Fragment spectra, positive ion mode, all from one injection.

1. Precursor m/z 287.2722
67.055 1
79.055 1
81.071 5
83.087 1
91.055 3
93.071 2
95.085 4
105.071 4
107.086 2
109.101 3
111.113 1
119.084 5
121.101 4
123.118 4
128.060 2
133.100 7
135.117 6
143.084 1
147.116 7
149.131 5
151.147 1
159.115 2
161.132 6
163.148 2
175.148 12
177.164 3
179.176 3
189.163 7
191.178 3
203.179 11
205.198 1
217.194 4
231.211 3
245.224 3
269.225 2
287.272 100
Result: Composition C21H35+; not identified further. Elutes at 10.7 min.
Assigned peaks: 287.272 C21H35+ (precursor); 245.224 C18H29+ loss of C3H6; 231.211 C17H27+ loss of C4H8; 217.194 C16H25+ loss of C5H10; 203.179 C15H23+ loss of C6H12; 191.178 C14H23+ loss of C7H12; 189.163 C14H21+ loss of C7H14; 177.164 C13H21+ loss of C8H14; 175.148 C13H19+ loss of C8H16; 163.148 C12H19+ loss of C9H16; 161.132 C12H17+ loss of C9H18; 151.147 C11H19+ loss of C10H16; 147.116 C11H15+ loss of C10H20; 135.117 C10H15+ loss of C11H20; 133.100 C10H13+ loss of C11H22; 123.118 C9H15+ loss of C12H20; 121.101 C9H13+ loss of C12H22; 119.084 C9H11+ loss of C12H24; 109.101 C8H13+ loss of C13H22; 107.086 C8H11+ loss of C13H24; 105.071 C8H9+ loss of C13H26; 95.085 C7H11+ loss of C14H24; 91.055 C7H7+ loss of C14H28; 81.071 C6H9+; 79.055 C6H7+; 67.055 C5H7+

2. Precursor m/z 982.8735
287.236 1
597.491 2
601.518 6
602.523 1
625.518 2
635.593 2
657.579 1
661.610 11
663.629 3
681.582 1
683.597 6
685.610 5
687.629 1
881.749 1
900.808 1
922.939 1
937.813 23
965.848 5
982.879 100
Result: triacylglycerol; TG 60:5; C63H112O6; [M+NH4]+. Elutes at 11.1 min.
Assigned peaks: 982.879 C63H116NO6+ (precursor); 965.848 C63H113O6+ loss of NH3; 937.813 C61H109O6+ loss of C2H7N; 900.808 C61H106NO3+ loss of C2H10O3; 687.629 C45H83O4+; 685.610 C45H81O4+; 683.597 C45H79O4+; 681.582 C45H77O4+; 663.629 C43H83O4+; 661.610 C43H81O4+; 657.579 C43H77O4+; 635.593 C41H79O4+; 625.518 C41H69O4+; 601.518 C39H69O4+; 597.491 C39H65O4+; 287.236 C20H31O+

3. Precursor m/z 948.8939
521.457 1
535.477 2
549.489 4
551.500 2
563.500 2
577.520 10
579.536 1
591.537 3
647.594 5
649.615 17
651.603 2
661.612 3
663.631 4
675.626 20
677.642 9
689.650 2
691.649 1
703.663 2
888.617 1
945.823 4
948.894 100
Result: Lipid: TG 57:1 (C60H114O6, [M+NH4]+). Elutes at 11.4 min.
Assigned peaks: 948.894 C60H118NO6+ (precursor); 703.663 C46H87O4+; 677.642 C44H85O4+; 675.626 C44H83O4+; 663.631 C43H83O4+; 661.612 C43H81O4+; 649.615 C42H81O4+; 647.594 C42H79O4+; 591.537 C38H71O4+; 579.536 C37H71O4+; 577.520 C37H69O4+; 563.500 C36H67O4+; 551.500 C35H67O4+; 549.489 C35H65O4+

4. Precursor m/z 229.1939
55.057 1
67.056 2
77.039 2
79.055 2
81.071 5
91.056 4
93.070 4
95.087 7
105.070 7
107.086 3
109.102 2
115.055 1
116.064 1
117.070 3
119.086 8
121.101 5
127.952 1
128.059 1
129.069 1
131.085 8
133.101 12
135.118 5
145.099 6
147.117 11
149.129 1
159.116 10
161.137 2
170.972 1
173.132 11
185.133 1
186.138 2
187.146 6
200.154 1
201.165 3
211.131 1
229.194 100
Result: Composition C17H25+; not identified further. Elutes at 10.7 min.
Assigned peaks: 229.194 C17H25+ (precursor); 187.146 C14H19+ loss of C3H6; 185.133 C14H17+ loss of C3H8; 173.132 C13H17+ loss of C4H8; 159.116 C12H15+ loss of C5H10; 147.117 C11H15+ loss of C6H10; 133.101 C10H13+ loss of C7H12; 131.085 C10H11+ loss of C7H14; 129.069 C10H9+ loss of C7H16; 121.101 C9H13+ loss of C8H12; 119.086 C9H11+ loss of C8H14; 117.070 C9H9+ loss of C8H16; 115.055 C9H7+ loss of C8H18; 109.102 C8H13+ loss of C9H12; 107.086 C8H11+ loss of C9H14; 105.070 C8H9+ loss of C9H16; 93.070 C7H9+ loss of C10H16; 79.055 C6H7+ loss of C11H18; 77.039 C6H5+ loss of C11H20

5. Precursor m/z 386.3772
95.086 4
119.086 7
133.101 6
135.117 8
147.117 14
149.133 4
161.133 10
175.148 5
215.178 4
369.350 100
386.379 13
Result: Composition C27H48N+; not identified further. Likely class: Steroids and steroid derivatives. Elutes at 10.7 min.
Assigned peaks: 386.379 C27H48N+ (precursor); 369.350 C27H45+ loss of NH3; 215.178 C16H23+ loss of C11H25N; 175.148 C13H19+; 161.133 C12H17+; 149.133 C11H17+; 147.117 C11H15+; 135.117 C10H15+; 133.101 C10H13+; 119.086 C9H11+; 95.086 C7H11+

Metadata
Preparation in this study: Serum lipid extraction.
Run details: method: LC-QTOF positive mode; run type: pooled QC
Data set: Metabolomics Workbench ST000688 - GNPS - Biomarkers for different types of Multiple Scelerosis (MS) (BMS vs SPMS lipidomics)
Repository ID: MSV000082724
